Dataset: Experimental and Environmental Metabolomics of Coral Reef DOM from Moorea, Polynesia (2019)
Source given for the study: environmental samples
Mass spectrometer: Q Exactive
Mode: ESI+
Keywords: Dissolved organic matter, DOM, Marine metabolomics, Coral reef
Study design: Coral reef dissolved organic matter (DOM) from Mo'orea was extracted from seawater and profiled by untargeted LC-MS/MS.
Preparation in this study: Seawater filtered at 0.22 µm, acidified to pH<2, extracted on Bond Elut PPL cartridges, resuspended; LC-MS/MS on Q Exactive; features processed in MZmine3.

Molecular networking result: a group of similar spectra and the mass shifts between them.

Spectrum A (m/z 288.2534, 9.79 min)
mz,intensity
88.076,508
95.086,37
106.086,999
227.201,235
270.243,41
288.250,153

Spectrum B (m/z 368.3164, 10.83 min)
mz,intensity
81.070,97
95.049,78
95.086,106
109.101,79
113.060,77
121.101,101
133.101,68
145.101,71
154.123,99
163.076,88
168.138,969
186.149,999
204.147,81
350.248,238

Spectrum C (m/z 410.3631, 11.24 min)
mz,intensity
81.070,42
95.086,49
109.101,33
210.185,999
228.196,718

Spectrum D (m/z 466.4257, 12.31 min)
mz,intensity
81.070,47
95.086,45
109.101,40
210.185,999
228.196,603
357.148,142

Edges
C = A +C9H14 (122.110)
D = C +C4H8 (56.063)
C = B +C3H6 (42.047)

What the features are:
A: [M+H]+ of C16H33NO3: Lauryl diethanolamide, CCCCCCCCCCCC(=O)N(CCO)CCO, or an isomer much like it. Class: Fatty Acyls.
C: Fragments: 228.196 C13H26NO2+, 210.185 C13H24NO+, 95.086 C7H11+, 81.070 C6H9+. Composition C25H48NO3+; not identified further.
D: Ion C29H56NO3+, likely [M+H]+ of C29H55NO3; structure open. Class: Fatty Acyls.
B: Ion C22H42NO3+, likely [M+H]+ of C22H41NO3; structure open.
